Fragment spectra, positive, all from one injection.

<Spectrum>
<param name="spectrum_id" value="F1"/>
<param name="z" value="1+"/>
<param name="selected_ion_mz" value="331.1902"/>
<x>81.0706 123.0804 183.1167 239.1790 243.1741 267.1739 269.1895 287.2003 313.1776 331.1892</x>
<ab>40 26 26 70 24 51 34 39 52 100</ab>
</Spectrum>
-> Composition C20H27O4+; not identified further. CE 27.5.
Assigned peaks: 81.0706 C6H9+; 123.0804 C8H11O+; 183.1167 C14H15+ (loss of C6H12O4); 239.1790 C18H23+ (loss of C2H4O4); 243.1741 C17H23O+ (loss of C3H4O3); 267.1739 C19H23O+ (loss of CH2O2 + H2O); 269.1895 C19H25O+ (loss of CH2O3); 287.2003 C19H27O2+ (loss of CO2); 331.1892 precursor

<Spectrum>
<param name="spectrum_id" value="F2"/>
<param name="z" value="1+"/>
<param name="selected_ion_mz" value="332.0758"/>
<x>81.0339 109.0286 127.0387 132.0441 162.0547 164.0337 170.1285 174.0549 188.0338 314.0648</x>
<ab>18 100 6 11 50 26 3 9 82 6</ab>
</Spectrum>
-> Composition C16H14NO7+; not identified further. CE 27.5.
Assigned peaks: 81.0339 C5H5O+; 109.0286 C6H5O2+; 127.0387 C6H7O3+; 132.0441 C8H6NO+; 162.0547 C9H8NO2+ (loss of C7H6O5); 164.0337 C8H6NO3+ (loss of C8H8O4); 174.0549 C10H8NO2+ (loss of C6H6O5); 188.0338 C10H6NO3+ (loss of C6H8O4); 314.0648 C16H12NO6+ (loss of H2O)

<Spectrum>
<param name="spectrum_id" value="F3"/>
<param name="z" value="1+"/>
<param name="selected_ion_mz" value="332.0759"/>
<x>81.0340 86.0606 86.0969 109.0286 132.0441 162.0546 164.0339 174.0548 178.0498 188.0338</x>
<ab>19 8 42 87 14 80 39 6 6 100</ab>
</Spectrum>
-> Composition C16H14NO7+; not identified further. CE 27.5.
Assigned peaks: 81.0340 C5H5O+; 86.0606 C4H8NO+; 109.0286 C6H5O2+; 132.0441 C8H6NO+; 162.0546 C9H8NO2+ (loss of C7H6O5); 164.0339 C8H6NO3+ (loss of C8H8O4); 174.0548 C10H8NO2+ (loss of C6H6O5); 178.0498 C9H8NO3+ (loss of C7H6O4); 188.0338 C10H6NO3+ (loss of C6H8O4)

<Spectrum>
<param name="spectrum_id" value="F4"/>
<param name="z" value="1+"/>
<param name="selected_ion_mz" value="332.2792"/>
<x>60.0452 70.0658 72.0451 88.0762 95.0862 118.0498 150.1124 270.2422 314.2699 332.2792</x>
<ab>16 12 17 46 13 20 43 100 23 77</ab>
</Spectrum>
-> C18H38NO4+; most likely C18H37NO4 as [M+H]+. No structure assigned. Likely class: Fatty Acyls. CE 27.5.
Chance of each structure for C18H37NO4 [M+H]+: CCCCCCCCCCCC(=O)N(CCO)CCOCCO (in silico), p=21%; other, p=79%
Assigned peaks: 60.0452 C2H6NO+; 70.0658 C4H8N+; 72.0451 C3H6NO+; 88.0762 C4H10NO+; 95.0862 C7H11+; 118.0498 C4H8NO3+; 150.1124 C6H16NO3+ (loss of C12H22O); 270.2422 C16H32NO2+ (loss of C2H6O2); 314.2699 C18H36NO3+ (loss of H2O); 332.2792 precursor

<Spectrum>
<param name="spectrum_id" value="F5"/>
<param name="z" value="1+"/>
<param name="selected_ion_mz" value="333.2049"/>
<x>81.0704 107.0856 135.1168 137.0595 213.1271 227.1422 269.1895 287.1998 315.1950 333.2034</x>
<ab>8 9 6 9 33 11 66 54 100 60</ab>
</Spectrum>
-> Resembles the [M+H-H2O]+ spectrum of 12,15-dihydroxy-7-methyl-8-oxabicyclo[11.3.0]hexadeca-2,10-dien-9-one (CC1CCCC=CC2CC(O)CC2C(O)C=CC(=O)O1, m/z 263.1642); the precursor differs by +C4H6O. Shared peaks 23, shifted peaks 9. That gives C20H29O4+. The scaffold is a hypothesis. CE 27.5.
Assigned peaks: 81.0704 C6H9+; 107.0856 C8H11+; 135.1168 C10H15+ (loss of C10H14O4); 213.1271 C15H17O+ (loss of C5H12O3); 227.1422 C16H19O+ (loss of C4H10O3); 269.1895 C19H25O+ (loss of CH2O2 + H2O); 287.1998 C19H27O2+ (loss of CH2O2); 315.1950 C20H27O3+ (loss of H2O); 333.2034 precursor

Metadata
Species named by the depositors: Oryza sativa
Acquired on: Q Exactive
Project: Reference metabolome of Oryza sativa, several tissues, redundant spectra removed
